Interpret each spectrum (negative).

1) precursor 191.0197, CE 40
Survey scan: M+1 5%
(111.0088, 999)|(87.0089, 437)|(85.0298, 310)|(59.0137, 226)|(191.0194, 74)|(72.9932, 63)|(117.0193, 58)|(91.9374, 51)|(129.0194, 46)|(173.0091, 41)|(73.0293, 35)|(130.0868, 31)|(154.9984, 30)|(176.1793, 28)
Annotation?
Citric acid, C6H8O7, [M-H]-, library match (level 2). SMILES O=C(O)CC(O)(CC(=O)O)C(=O)O. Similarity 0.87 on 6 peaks. RT 14.2 min.
Assigned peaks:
m/z 191.0194 precursor
m/z 173.0091 C6H5O6-
m/z 129.0194 C5H5O4-
m/z 111.0088 C5H3O3-
m/z 87.0089 C3H3O3-
m/z 85.0298 C4H5O2-

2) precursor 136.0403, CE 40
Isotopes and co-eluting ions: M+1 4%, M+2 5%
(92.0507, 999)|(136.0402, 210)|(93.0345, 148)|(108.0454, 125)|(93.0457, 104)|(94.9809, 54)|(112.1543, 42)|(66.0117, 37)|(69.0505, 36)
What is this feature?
Likely formula C7H7NO2 ([M-H]-, ion C7H6NO2-). RT 15.8 min.
Structure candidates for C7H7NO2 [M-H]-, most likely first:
2-Aminobenzoic acid, Nc1ccccc1C(=O)O, p=5%
N-hydroxy-N-phenylformamide, O=CN(O)c1ccccc1, p=3%
4-aminobenzoic acid, Nc1ccc(C(=O)O)cc1, p=3%
something else, p=89%
Assigned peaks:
m/z 136.0402 precursor
m/z 108.0454 C6H6NO-
m/z 93.0345 C6H5O-
m/z 92.0507 C6H6N-

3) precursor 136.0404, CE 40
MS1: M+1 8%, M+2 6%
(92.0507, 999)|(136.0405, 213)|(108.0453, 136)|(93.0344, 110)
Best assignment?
Likely formula C7H7NO2 ([M-H]-, ion C7H6NO2-). RT 16.5 min.
Structure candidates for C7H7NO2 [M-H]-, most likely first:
2-Aminobenzoic acid, Nc1ccccc1C(=O)O, p=5%
N-hydroxy-N-phenylformamide, O=CN(O)c1ccccc1, p=3%
4-aminobenzoic acid, Nc1ccc(C(=O)O)cc1, p=3%
something else, p=89%
Assigned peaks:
m/z 136.0405 precursor
m/z 108.0453 C6H6NO-
m/z 93.0344 C6H5O-
m/z 92.0507 C6H6N-

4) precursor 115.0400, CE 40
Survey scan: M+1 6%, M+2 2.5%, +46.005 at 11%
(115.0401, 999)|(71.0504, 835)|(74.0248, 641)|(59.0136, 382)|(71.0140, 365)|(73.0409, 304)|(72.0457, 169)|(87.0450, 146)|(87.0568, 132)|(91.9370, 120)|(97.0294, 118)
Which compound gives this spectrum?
Likely formula C5H8O3 ([M-H]-, ion C5H7O3-). RT 19.6 min.
Structure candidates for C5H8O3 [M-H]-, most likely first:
Levulinic acid, CC(=O)CCC(=O)O, p=27%
5-oxopentanoate, O=CCCCC(=O)O, p=12%
3-hydroxypent-3-enoic acid, CC=C(O)CC(=O)O, p=5%
something else, p=56%
Assigned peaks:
m/z 115.0401 precursor
m/z 97.0294 C5H5O2-
m/z 87.0450 C4H7O2-
m/z 71.0504 C4H7O-
m/z 71.0140 C3H3O2-
m/z 59.0136 C2H3O2-

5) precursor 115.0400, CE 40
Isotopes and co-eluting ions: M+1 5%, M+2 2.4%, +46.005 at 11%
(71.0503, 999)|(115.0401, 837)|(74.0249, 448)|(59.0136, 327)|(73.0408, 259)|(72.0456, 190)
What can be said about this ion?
Likely formula C5H8O3 ([M-H]-, ion C5H7O3-). RT 20.0 min.
Structure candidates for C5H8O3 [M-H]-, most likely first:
Levulinic acid, CC(=O)CCC(=O)O, p=27%
5-oxopentanoate, O=CCCCC(=O)O, p=12%
3-hydroxypent-3-enoic acid, CC=C(O)CC(=O)O, p=5%
something else, p=56%
Assigned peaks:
m/z 115.0401 precursor
m/z 71.0503 C4H7O-
m/z 59.0136 C2H3O2-

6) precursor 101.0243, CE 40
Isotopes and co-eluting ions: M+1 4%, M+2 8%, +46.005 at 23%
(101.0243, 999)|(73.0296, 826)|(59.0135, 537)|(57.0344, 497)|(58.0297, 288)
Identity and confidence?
Likely formula C4H6O3 ([M-H]-, ion C4H5O3-). RT 20.4 min.
Structure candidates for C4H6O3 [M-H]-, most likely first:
2-Oxobutyric acid, CCC(=O)C(=O)O, p=36%
Methylmalonic acid semialdehyde, CC(C=O)C(=O)O, p=6%
Methyl pyruvate, COC(=O)C(C)=O, p=5%
3-hydroxybut-2-enoic acid, CC(O)=CC(=O)O, p=4%
1-hydroxybutane-2,3-dione, CC(=O)C(=O)CO (in silico), p=3%
something else, p=46%
Assigned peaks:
m/z 101.0243 precursor
m/z 73.0296 C3H5O2-
m/z 59.0135 C2H3O2-
m/z 57.0344 C3H5O-

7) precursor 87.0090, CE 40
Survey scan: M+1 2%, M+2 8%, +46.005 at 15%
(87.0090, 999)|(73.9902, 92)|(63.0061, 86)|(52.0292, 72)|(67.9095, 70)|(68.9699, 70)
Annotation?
Not annotated. RT 20.9 min.

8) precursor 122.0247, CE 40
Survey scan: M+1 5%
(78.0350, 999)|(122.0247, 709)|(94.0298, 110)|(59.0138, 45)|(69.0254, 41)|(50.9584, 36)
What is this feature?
Not annotated. RT 21.5 min.

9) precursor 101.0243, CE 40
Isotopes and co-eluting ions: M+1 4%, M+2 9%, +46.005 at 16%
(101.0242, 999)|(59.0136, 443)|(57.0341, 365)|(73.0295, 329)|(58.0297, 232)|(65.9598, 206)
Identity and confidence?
Likely formula C4H6O3 ([M-H]-, ion C4H5O3-). RT 21.7 min.
Structure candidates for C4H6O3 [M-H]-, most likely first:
2-Oxobutyric acid, CCC(=O)C(=O)O, p=16%
propylideneoxonioformate, CCC=[O+]C(=O)[O-], p=8%
3-hydroxybut-3-enoic Acid, C=C(O)CC(=O)O, p=8%
1-hydroxybutane-2,3-dione, CC(=O)C(=O)CO (in silico), p=7%
something else, p=61%
Assigned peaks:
m/z 101.0242 precursor
m/z 73.0295 C3H5O2-
m/z 59.0136 C2H3O2-
m/z 57.0341 C3H5O-

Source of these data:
Sample origin: Mus musculus
MS platform: Thermo Q Exactive Orbitrap
Material: T cells
Extract: 80% methanol
Sample metadata: chromatography: HILIC; XBridge Amide (100 x 4.6mm,3.5um)
Accession: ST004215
